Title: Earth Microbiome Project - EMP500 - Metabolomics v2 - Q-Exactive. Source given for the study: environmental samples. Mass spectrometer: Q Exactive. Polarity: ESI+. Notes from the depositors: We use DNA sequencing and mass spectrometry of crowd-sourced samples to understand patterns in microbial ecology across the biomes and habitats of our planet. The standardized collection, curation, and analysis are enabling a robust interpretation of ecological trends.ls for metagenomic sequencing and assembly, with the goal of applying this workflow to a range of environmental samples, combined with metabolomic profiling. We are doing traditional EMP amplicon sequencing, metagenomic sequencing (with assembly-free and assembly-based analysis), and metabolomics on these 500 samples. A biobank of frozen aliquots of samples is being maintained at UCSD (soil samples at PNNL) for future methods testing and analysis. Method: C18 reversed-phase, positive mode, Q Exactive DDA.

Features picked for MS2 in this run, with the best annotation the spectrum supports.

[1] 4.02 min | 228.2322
55.0546: 183 C4H7+; 67.0545: 203 C5H7+; 69.0701: 260 C5H9+; 81.0700: 271 C6H9+; 83.0856: 200 C6H11+; 95.0854: 261 C7H11+; 97.1012: 124 C7H13+; 109.1010: 138 C8H13+; 210.2214: 999 C14H28N+ loss of H2O; 228.2316: 203 C14H30NO+ (precursor)
ID: The ion is C14H30NO+. Confidence 1.00.

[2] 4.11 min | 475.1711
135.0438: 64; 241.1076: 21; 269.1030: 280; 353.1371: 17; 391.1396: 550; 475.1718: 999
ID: Not annotated.

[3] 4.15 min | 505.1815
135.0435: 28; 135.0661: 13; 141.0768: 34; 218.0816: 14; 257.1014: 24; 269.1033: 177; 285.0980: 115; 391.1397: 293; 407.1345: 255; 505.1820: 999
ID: No confident match or formula.

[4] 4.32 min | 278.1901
84.0808: 99 C5H10N+; 91.0542: 379 C7H7+ benzyl/tropylium; 105.0698: 319 C8H9+; 117.0698: 285 C9H9+; 155.0854: 85 C12H11+; 191.0853: 157 C15H11+ loss of C5H13N; 205.1010: 75 C16H13+ from *C=C1c2ccccc2CCc2ccccc21; 218.1088: 73 C17H14+•; 233.1323: 427 C18H17+ loss of C2H7N; 278.1901: 999 C20H24N+ (precursor)
ID: Level 2: Amitriptyline | C20H23N | [M+H]+ | CN(C)CCC=C1c2ccccc2CCc2ccccc21

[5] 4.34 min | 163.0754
67.0545: 177 C5H7+ loss of C5H4O2; 69.0701: 79; 79.0543: 193 C6H7+ loss of C4H4O2; 81.0700: 623 C6H9+ loss of C4H2O2; 93.0698: 324 C7H9+ loss of C3H2O2; 95.0854: 636; 105.0334: 999 C7H5O+ loss of C3H6O; 107.0854: 502 C8H11+ loss of C2O2; 121.1010: 642; 163.0752: 209 C10H11O2+ (precursor)
ID: The ion is C10H11O2+. Confidence 1.00.
Structure candidates, most likely first: Allyl benzoate, C=CCOC(=O)c1ccccc1 as [M+H]+ (0.25); 2-hydroxypropyl benzoate, CC(O)COC(=O)c1ccccc1 as [M+H-H2O]+ (0.09); not listed (0.66)

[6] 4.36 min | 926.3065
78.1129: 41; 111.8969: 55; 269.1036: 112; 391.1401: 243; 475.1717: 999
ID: Unknown.

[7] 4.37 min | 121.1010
55.0547: 68 C4H7+ loss of C5H6; 67.0545: 286 C5H7+ loss of C4H6; 79.0543: 720 C6H7+ loss of C3H6; 91.0542: 93 C7H7+ loss of C2H6; 93.0698: 999 C7H9+ loss of C2H4; 95.0490: 55; 105.0698: 100 C8H9+ loss of CH4; 121.1011: 887 C9H13+ (precursor)
ID: The ion is C9H13+. Confidence 1.00.

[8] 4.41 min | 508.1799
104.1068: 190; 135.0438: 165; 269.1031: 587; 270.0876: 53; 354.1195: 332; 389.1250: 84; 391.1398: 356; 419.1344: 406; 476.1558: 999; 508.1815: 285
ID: No confident match or formula.

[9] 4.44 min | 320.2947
58.0656: 125 C3H8N+; 84.0809: 59 C5H10N+; 91.0542: 400 C7H7+; 212.2375: 17 C14H30N+; 228.2320: 193 C14H30NO+ loss of C7H8; 302.2487: 13; 320.2944: 999 C21H38NO+ (precursor)
ID: Likely formula C21H38NO ([M]+, ion C21H38NO+). Confidence 0.93.
Structure candidates for C21H38NO [M]+, most likely first: benzyl-(12-hydroxydodecyl)-dimethylazanium, C[N+](C)(CCCCCCCCCCCCO)Cc1ccccc1 (0.48); benzyl-(2-hydroxydodecyl)-dimethylazanium, CCCCCCCCCCC(O)C[N+](C)(C)Cc1ccccc1 (0.12); benzyl-(11-hydroxydodecyl)-dimethylazanium, CC(O)CCCCCCCCCC[N+](C)(C)Cc1ccccc1 (0.10); not listed (0.30)

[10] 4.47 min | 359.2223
79.0544: 720 C6H7+; 81.0700: 694 C6H9+; 93.0699: 999 C7H9+; 105.0698: 488 C8H9+; 107.0855: 447 C8H11+; 109.0647: 468 C7H9O+; 131.0854: 628 C10H11+; 149.0961: 786 C10H13O+; 341.2106: 474 C22H29O3+ loss of H2O; 359.2204: 631 C22H31O4+ (precursor)
ID: Likely formula C22H30O4 ([M+H]+, ion C22H31O4+). Confidence 0.89.
Structure candidates for C22H30O4 [M+H]+, most likely first: Canrenoic acid, CC12CCC(=O)C=C1C=CC1C2CCC2(C)C1CCC2(O)CCC(=O)O (0.19); not listed (0.81)

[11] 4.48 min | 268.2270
67.0545: 186 C5H7+; 81.0701: 207 C6H9+; 93.0698: 94 C7H9+; 95.0854: 242 C7H11+; 107.0491: 332 C7H7O+; 109.1012: 147 C8H13+; 121.1014: 91 C9H13+; 222.2220: 142 C15H28N+ loss of CH2O2; 250.2163: 999 C16H28NO+ loss of H2O; 268.2267: 357 C16H30NO2+ (precursor)
ID: The ion is C16H30NO2+. Confidence 1.00.

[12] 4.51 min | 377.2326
79.0544: 325 C6H7+; 81.0700: 293 C6H9+; 93.0699: 464 C7H9+; 107.0491: 392 C7H7O+; 107.0855: 277 C8H11+; 109.0647: 320 C7H9O+; 131.0854: 332 C10H11+; 133.0646: 287 C9H9O+; 149.0960: 999 C10H13O+; 177.0908: 379 C11H13O2+
ID: The ion is C22H33O5+. Confidence 0.98.

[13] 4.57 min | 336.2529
67.0545: 272 C5H7+; 79.0545: 286 C6H7+; 81.0700: 367 C6H9+; 91.0543: 282 C7H7+; 93.0699: 275 C7H9+; 95.0852: 204 C7H11+; 105.0698: 262 C8H9+; 131.0855: 194 C10H11+; 318.2436: 193; 336.2534: 999 C20H34NO3+ (precursor)
ID: The ion is C20H34NO3+. Confidence 1.00.

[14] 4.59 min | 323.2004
79.0543: 136 C6H7+; 81.0699: 155 C6H9+; 93.0700: 150 C7H9+; 105.0698: 138 C8H9+; 169.1010: 142 C13H13+; 181.1002: 153 C14H13+; 195.1161: 152 C15H15+; 263.1791: 153 C20H23+ loss of C2H4O2; 305.1890: 253 C22H25O+ loss of H2O; 323.2018: 999 C22H27O2+ (precursor)
ID: The ion is C22H27O2+. Confidence 1.00.

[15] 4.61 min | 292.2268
67.0545: 390 C5H7+; 81.0699: 463 C6H9+; 91.0542: 411 C7H7+; 95.0854: 446 C7H11+; 107.0491: 694 C7H7O+; 131.0855: 426 C10H11+; 180.1744: 999 C12H22N+; 219.1742: 584 C15H23O+ loss of C3H7NO; 274.2151: 418; 292.2266: 458 C18H30NO2+ (precursor)
ID: The ion is C18H30NO2+. Confidence 0.99.

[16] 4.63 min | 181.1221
55.0547: 165 C4H7+; 95.0855: 165 C7H11+ loss of C4H6O2; 107.0854: 280 C8H11+ loss of C3H6O2; 111.0440: 999 C6H7O2+ loss of C5H10; 125.0596: 240 C7H9O2+ loss of C4H8; 135.0803: 221 C9H11O+ loss of C2H6O; 135.1167: 263 C10H15+ loss of CH2O2; 145.1010: 231 C11H13+ loss of 2 H2O; 163.1116: 219 C11H15O+ loss of H2O; 181.1221: 248 C11H17O2+ (precursor)
ID: Likely formula C11H16O2 ([M+H]+, ion C11H17O2+). Confidence 0.85.

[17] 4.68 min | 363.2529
67.0545: 649 C5H7+; 69.0701: 999 C5H9+; 81.0699: 999 C6H9+; 83.0855: 643 C6H11+; 91.0541: 573 C7H7+; 93.0698: 494 C7H9+; 95.0854: 528 C7H11+; 104.9679: 712; 122.9784: 781; 151.1116: 692 C10H15O+
ID: The ion is C22H35O4+. Confidence 1.00.

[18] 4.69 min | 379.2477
67.0545: 393 C5H7+; 93.0699: 360 C7H9+; 95.0491: 549 C6H7O+; 107.0854: 388 C8H11+; 131.0854: 441 C10H11+; 133.0647: 368 C9H9O+; 149.0960: 700 C10H13O+; 151.1116: 999 C10H15O+; 177.0912: 472 C11H13O2+; 379.2450: 319 C22H35O5+ (precursor)
ID: Likely formula C22H34O5 ([M+H]+, ion C22H35O5+). Confidence 0.78.

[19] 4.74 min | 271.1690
57.0339: 182 C3H5O+; 81.0700: 220 C6H9+; 129.0697: 175 C10H9+; 143.0854: 194 C11H11+; 157.1011: 208 C12H13+; 169.1012: 288 C13H13+; 187.1119: 251 C13H15O+ loss of C5H8O; 205.1225: 316 C13H17O2+ loss of C5H6; 253.1586: 234 C18H21O+ loss of H2O; 271.1680: 999 C18H23O2+ (precursor)
ID: The ion is C18H23O2+. Confidence 0.99.

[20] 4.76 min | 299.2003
129.0696: 210 C10H9+; 143.0855: 312 C11H11+; 157.1012: 264 C12H13+; 169.1012: 149 C13H13+; 171.1168: 288 C13H15+; 183.1166: 156 C14H15+; 185.1325: 164 C14H17+; 263.1790: 166 C20H23+ loss of 2 H2O; 281.1899: 221 C20H25O+ loss of H2O; 299.2002: 999 C20H27O2+ (precursor)
ID: The ion is C20H27O2+. Confidence 1.00.

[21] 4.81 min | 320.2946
58.0656: 105 C3H8N+; 85.1012: 22 C6H13+; 91.0542: 459 C7H7+; 113.0961: 26 C7H13O+; 212.2370: 70 C14H30N+; 228.2321: 203 C14H30NO+ loss of C7H8; 320.2946: 999 C21H38NO+ (precursor)
ID: Likely formula C21H38NO ([M]+, ion C21H38NO+). Confidence 0.93.
Structure candidates for C21H38NO [M]+, most likely first: benzyl-(12-hydroxydodecyl)-dimethylazanium, C[N+](C)(CCCCCCCCCCCCO)Cc1ccccc1 (0.48); benzyl-(2-hydroxydodecyl)-dimethylazanium, CCCCCCCCCCC(O)C[N+](C)(C)Cc1ccccc1 (0.12); benzyl-(11-hydroxydodecyl)-dimethylazanium, CC(O)CCCCCCCCCC[N+](C)(C)Cc1ccccc1 (0.10); not listed (0.30)

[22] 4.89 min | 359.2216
67.0546: 590 C5H7+; 79.0544: 686 C6H7+; 81.0700: 740 C6H9+; 91.0542: 866 C7H7+; 93.0698: 926 C7H9+; 105.0698: 748 C8H9+; 119.0855: 657 C9H11+; 131.0853: 882 C10H11+; 341.2108: 715 C22H29O3+ loss of H2O; 359.2209: 999 C22H31O4+ (precursor)
ID: Likely formula C22H30O4 ([M+H]+, ion C22H31O4+). Confidence 0.94.
Structure candidates for C22H30O4 [M+H]+, most likely first: Canrenoic acid, CC12CCC(=O)C=C1C=CC1C2CCC2(C)C1CCC2(O)CCC(=O)O (0.20); 13-epi-13-J4-NeuroP, CCC1C(=O)C=CC1C=CC(O)CC=CCC=CCC=CCCC(=O)O (0.04); not listed (0.76)

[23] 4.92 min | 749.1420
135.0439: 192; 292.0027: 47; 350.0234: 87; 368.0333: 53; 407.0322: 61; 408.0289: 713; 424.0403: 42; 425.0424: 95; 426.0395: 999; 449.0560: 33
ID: No annotation.

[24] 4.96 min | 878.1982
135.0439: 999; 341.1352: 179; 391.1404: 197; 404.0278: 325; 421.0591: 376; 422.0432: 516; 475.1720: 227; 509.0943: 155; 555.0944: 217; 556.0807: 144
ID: No confident match or formula.

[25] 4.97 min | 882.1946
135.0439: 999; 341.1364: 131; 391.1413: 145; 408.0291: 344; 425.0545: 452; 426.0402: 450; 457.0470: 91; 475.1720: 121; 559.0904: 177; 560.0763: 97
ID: Not annotated.

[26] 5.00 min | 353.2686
57.0340: 182 C3H5O+; 67.0545: 302 C5H7+; 81.0700: 426 C6H9+; 93.0699: 222 C7H9+; 95.0854: 287 C7H11+; 107.0854: 188 C8H11+; 149.0962: 244 C10H13O+; 151.1116: 842 C10H15O+; 279.2314: 228 C18H31O2+ loss of C3H6O2; 353.2691: 999 C21H37O4+ (precursor)
ID: The ion is C21H37O4+. Confidence 1.00.

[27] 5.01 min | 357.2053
67.0546: 500 C5H7+; 69.0701: 999 C5H9+; 81.0700: 456 C6H9+; 93.0698: 450 C7H9+; 95.0490: 638 C6H7O+; 105.0699: 426 C8H9+; 109.0648: 471 C7H9O+; 131.0851: 459 C10H11+; 339.1944: 729 C22H27O3+ loss of H2O; 357.2039: 952 C22H29O4+ (precursor)
ID: The ion is C22H29O4+. Confidence 0.99.

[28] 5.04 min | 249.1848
81.0700: 203 C6H9+; 111.0439: 180 C6H7O2+; 121.1010: 97 C9H13+; 137.0596: 999 C8H9O2+; 147.1167: 132 C11H15+; 161.0960: 173 C11H13O+ loss of C5H12O; 175.1116: 128 C12H15O+ loss of C4H10O; 203.1793: 191 C15H23+ loss of CH2O2; 231.1742: 182 C16H23O+ loss of H2O; 249.1848: 146 C16H25O2+ (precursor)
ID: The ion is C16H25O2+. Confidence 0.99.

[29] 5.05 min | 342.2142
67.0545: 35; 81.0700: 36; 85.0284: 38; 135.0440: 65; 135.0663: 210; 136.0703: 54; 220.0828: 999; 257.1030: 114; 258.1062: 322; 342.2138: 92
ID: Not annotated.

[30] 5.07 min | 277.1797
81.0699: 120 C6H9+; 109.0647: 67 C7H9O+; 111.0439: 131 C6H7O2+; 137.0596: 999 C8H9O2+; 147.1166: 42 C11H15+; 161.0961: 46 C11H13O+; 175.1117: 40 C12H15O+; 203.1789: 49 C15H23+ loss of C2H2O3; 231.1743: 53 C16H23O+ loss of CH2O2; 277.1787: 59 C17H25O3+ (precursor)
ID: The ion is C17H25O3+. Confidence 1.00.

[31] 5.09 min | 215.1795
81.0700: 85 C6H9+; 91.0541: 111 C7H7+; 93.0698: 109 C7H9+; 117.0697: 272 C9H9+ loss of C7H14; 131.0854: 372 C10H11+ loss of C6H12; 133.1010: 97 C10H13+ loss of C6H10; 145.1010: 210 C11H13+ loss of C5H10; 159.1167: 280 C12H15+ loss of C4H8; 173.1323: 211 C13H17+ loss of C3H6; 215.1793: 999 C16H23+ (precursor)
ID: The ion is C16H23+. Confidence 1.00.

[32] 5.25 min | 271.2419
95.0854: 93 C7H11+; 107.0854: 85 C8H11+; 109.1011: 124 C8H13+; 121.1011: 83 C9H13+; 159.1167: 101 C12H15+; 161.1323: 76 C12H17+; 163.1480: 71 C12H19+; 201.1635: 159 C15H21+ loss of C5H10; 215.1793: 184 C16H23+ loss of C4H8; 271.2418: 999 C20H31+ (precursor)
ID: The ion is C20H31+. Confidence 1.00.

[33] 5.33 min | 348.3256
58.0655: 189 C3H8N+; 91.0541: 554 C7H7+; 238.2527: 21; 240.2682: 54 C16H34N+; 256.2631: 259 C16H34NO+ loss of C7H8; 348.3257: 999 C23H42NO+ (precursor)
ID: The ion is C23H42NO+. Confidence 1.00.

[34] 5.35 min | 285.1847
117.0698: 173 C9H9+; 129.0697: 150 C10H9+; 131.0854: 125 C10H11+; 143.0854: 162 C11H11+; 157.1010: 169 C12H13+; 171.1165: 176 C13H15+; 225.1636: 209 C17H21+ loss of C2H4O2; 249.1633: 131 C19H21+ loss of 2 H2O; 267.1743: 194 C19H23O+ loss of H2O; 285.1846: 999 C19H25O2+ (precursor)
ID: The ion is C19H25O2+. Possibly formed in the source. Confidence 1.00.

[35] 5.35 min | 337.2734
67.0545: 548 C5H7+; 69.0701: 411 C5H9+; 81.0699: 908 C6H9+; 93.0698: 578 C7H9+; 95.0854: 999 C7H11+; 107.0853: 428 C8H11+; 109.1010: 502 C8H13+; 121.1010: 376 C9H13+; 245.2262: 345 C18H29+ loss of C3H8O3; 337.2733: 580 C21H37O3+ (precursor)
ID: The ion is C21H37O3+. Confidence 1.00.

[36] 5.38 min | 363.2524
67.0545: 811 C5H7+; 69.0701: 961 C5H9+; 79.0543: 780 C6H7+; 81.0699: 999 C6H9+; 91.0542: 738 C7H7+; 93.0698: 759 C7H9+; 95.0854: 755 C7H11+; 105.0698: 619 C8H9+; 327.2317: 702 C22H31O2+ loss of 2 H2O; 345.2416: 999 C22H33O3+ loss of H2O
ID: The ion is C22H35O4+. Confidence 1.00.

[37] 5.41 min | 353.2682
67.0545: 141 C5H7+; 81.0700: 172 C6H9+; 93.0697: 95 C7H9+; 95.0854: 143 C7H11+; 149.0960: 263 C10H13O+; 151.1116: 999 C10H15O+; 177.1270: 137 C12H17O+; 261.2208: 161 C18H29O+ loss of C3H8O3; 279.2314: 205 C18H31O2+ loss of C3H6O2; 353.2682: 991 C21H37O4+ (precursor)
ID: The ion is C21H37O4+. Confidence 1.00.

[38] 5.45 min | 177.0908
79.0543: 62 C6H7+ loss of C5H6O2; 91.0541: 113 C7H7+ loss of C4H6O2; 93.0698: 107 C7H9+ loss of C4H4O2; 117.0697: 999 C9H9+ loss of C2H4O2; 131.0853: 519 C10H11+ loss of CH2O2; 133.0646: 162 C9H9O+ loss of C2H4O; 135.0802: 182 C9H11O+ loss of C2H2O; 149.0959: 295 C10H13O+ loss of CO; 159.0803: 326 C11H11O+ loss of H2O; 177.0908: 692 C11H13O2+ (precursor)
ID: The ion is C11H13O2+. Confidence 1.00.
